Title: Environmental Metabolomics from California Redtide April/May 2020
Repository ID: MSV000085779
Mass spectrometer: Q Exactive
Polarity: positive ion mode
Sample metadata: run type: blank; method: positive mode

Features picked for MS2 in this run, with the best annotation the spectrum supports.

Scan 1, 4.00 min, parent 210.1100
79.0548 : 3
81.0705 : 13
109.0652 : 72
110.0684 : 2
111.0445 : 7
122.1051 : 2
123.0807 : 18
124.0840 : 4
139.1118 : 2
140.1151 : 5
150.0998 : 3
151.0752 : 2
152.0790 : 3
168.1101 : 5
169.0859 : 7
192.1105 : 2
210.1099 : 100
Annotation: The ion is C9H17NNaO3+. This ion alone may not settle the call. Estimated probability 0.98.
Peaks:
81.0705 C6H9+
109.0652 C7H9O+
111.0445 C6H7O2+ loss of C3H10NNaO
169.0859 C9H13O3+ loss of H4NNa
210.1099 C9H17NNaO3+ (precursor)

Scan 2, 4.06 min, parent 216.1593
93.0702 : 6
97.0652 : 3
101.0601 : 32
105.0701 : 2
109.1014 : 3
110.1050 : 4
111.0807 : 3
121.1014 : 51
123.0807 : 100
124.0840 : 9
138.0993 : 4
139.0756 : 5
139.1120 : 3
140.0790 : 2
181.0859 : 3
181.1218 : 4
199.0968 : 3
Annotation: Ion C11H22NO3+, likely [M+NH4]+ of C11H18O3; structure open. Estimated probability 0.97.
Possible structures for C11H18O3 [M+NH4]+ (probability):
undecane-2,5,10-trione, CC(=O)CCCCC(=O)CCC(C)=O (5%)
undecane-2,6,10-trione, CC(=O)CCCC(=O)CCCC(C)=O (5%)
5-acetylnonane-2,8-dione, CC(=O)CCC(CCC(C)=O)C(C)=O (4%)
something else (86%)
Peaks:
93.0702 C7H9+
101.0601 C5H9O2+
139.0756 C8H11O2+ loss of C3H11NO

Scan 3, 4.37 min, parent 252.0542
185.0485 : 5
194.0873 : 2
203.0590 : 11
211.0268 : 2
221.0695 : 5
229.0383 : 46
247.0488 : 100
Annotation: Not annotated.

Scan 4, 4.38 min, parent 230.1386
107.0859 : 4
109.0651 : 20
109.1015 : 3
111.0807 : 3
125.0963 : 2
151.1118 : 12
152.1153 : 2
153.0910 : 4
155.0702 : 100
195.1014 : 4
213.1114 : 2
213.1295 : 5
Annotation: Ion C11H20NO4+, likely [M+NH4]+ of C11H16O4; structure open. Estimated probability 0.94.
Peaks:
107.0859 C8H11+
109.0651 C7H9O+
151.1118 C10H15O+ loss of CH5NO3
155.0702 C8H11O3+ loss of C3H9NO

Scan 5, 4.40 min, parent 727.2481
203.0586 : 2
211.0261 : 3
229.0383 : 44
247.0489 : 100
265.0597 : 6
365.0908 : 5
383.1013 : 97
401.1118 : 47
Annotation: No confident match or formula.

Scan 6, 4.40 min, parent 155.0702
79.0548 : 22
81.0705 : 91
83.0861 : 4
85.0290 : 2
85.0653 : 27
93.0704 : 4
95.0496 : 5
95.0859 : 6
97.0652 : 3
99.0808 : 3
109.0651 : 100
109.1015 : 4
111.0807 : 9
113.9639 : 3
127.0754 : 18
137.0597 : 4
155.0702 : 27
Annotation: The ion is C8H11O3+. Estimated probability 0.99. Co-elutes with 4, which gives this ion as a fragment: possibly formed in the source.
Peaks:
79.0548 C6H7+ loss of C2H4O3
81.0705 C6H9+ loss of C2H2O3
83.0861 C6H11+ loss of C2O3
85.0653 C5H9O+ loss of C3H2O2
93.0704 C7H9+ loss of CH2O3
95.0496 C6H7O+ loss of C2H4O2
109.0651 C7H9O+ loss of CH2O2
111.0807 C7H11O+ loss of CO2
127.0754 C7H11O2+ loss of CO
155.0702 C8H11O3+ (precursor)

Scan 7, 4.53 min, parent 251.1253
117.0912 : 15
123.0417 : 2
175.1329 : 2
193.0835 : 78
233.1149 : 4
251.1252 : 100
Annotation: Ion C12H20NaO4+, likely [M+Na]+ of C12H20O4; structure open. Estimated probability 0.98.
Peaks:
117.0912 C6H13O2+
193.0835 C9H14NaO3+ loss of C3H6O
233.1149 C12H18NaO3+ loss of H2O
251.1252 C12H20NaO4+ (precursor)

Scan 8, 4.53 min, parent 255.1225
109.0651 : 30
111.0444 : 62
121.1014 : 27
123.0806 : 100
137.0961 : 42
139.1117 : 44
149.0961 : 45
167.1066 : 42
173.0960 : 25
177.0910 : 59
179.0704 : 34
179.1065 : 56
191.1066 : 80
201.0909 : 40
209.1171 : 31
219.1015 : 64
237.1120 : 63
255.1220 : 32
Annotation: The ion is C13H19O5+. Estimated probability 1.00.
Peaks:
109.0651 C7H9O+
111.0444 C6H7O2+
139.1117 C9H15O+
149.0961 C10H13O+
167.1066 C10H15O2+ loss of C3H4O3
173.0960 C12H13O+ loss of CH6O4
177.0910 C11H13O2+ loss of C2H6O3
179.0704 C10H11O3+ loss of C3H8O2
179.1065 C11H15O2+ loss of C2H4O3
191.1066 C12H15O2+ loss of CH2O2 + H2O
201.0909 C13H13O2+ loss of 3 H2O
209.1171 C12H17O3+ loss of CH2O2
219.1015 C13H15O3+ loss of 2 H2O
237.1120 C13H17O4+ loss of H2O
255.1220 C13H19O5+ (precursor)

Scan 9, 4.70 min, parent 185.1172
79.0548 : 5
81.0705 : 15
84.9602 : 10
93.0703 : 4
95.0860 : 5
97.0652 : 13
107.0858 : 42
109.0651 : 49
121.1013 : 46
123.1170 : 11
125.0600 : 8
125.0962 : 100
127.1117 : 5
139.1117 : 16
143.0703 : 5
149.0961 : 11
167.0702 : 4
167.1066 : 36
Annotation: The ion is C10H17O3+. Estimated probability 1.00.
Peaks:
79.0548 C6H7+
81.0705 C6H9+
93.0703 C7H9+ loss of C3H8O3
95.0860 C7H11+ loss of C3H6O3
97.0652 C6H9O+ loss of C4H8O2
107.0858 C8H11+ loss of C2H6O3
109.0651 C7H9O+ loss of C3H8O2
123.1170 C9H15+ loss of CH2O3
125.0600 C7H9O2+ loss of C3H8O
125.0962 C8H13O+ loss of C2H4O2
127.1117 C8H15O+ loss of C2H2O2
139.1117 C9H15O+ loss of CH2O2
143.0703 C7H11O3+ loss of C3H6
149.0961 C10H13O+ loss of 2 H2O
167.1066 C10H15O2+ loss of H2O

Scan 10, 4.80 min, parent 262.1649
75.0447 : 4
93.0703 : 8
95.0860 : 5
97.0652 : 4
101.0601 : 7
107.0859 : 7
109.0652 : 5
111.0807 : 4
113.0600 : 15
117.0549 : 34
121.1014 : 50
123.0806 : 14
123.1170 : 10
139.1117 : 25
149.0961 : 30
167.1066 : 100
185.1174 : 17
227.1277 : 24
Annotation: Ion C12H24NO5+, likely [M+NH4]+ of C12H20O5; structure open. Estimated probability 0.99.
Peaks:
93.0703 C7H9+
95.0860 C7H11+
101.0601 C5H9O2+
107.0859 C8H11+
109.0652 C7H9O+
111.0807 C7H11O+
113.0600 C6H9O2+
117.0549 C5H9O3+
123.1170 C9H15+
139.1117 C9H15O+
149.0961 C10H13O+
167.1066 C10H15O2+ loss of C2H9NO3
185.1174 C10H17O3+ loss of C2H7NO2
227.1277 C12H19O4+ loss of H2O + NH3

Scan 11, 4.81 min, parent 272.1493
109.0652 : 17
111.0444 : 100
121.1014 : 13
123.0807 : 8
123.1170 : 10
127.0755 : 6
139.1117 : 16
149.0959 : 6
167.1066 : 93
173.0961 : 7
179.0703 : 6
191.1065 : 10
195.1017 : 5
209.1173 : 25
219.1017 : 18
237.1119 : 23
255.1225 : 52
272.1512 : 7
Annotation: Ion C13H22NO5+, likely [M+NH4]+ of C13H18O5; structure open. Estimated probability 0.97.
Peaks:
109.0652 C7H9O+
111.0444 C6H7O2+
123.1170 C9H15+
127.0755 C7H11O2+
139.1117 C9H15O+
149.0959 C10H13O+
167.1066 C10H15O2+
173.0961 C12H13O+ loss of CH9NO4
179.0703 C10H11O3+ loss of C3H11NO2
191.1065 C12H15O2+ loss of CH7NO3
195.1017 C11H15O3+ loss of C2H7NO2
209.1173 C12H17O3+ loss of CH5NO2
219.1017 C13H15O3+ loss of 2 H2O + NH3
272.1512 C13H22NO5+ (precursor)

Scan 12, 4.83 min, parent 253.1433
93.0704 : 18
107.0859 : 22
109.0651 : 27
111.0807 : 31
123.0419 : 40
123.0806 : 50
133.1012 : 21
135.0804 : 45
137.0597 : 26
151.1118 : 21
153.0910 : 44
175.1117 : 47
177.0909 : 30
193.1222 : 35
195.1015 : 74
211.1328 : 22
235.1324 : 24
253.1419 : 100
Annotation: No confident match or formula.
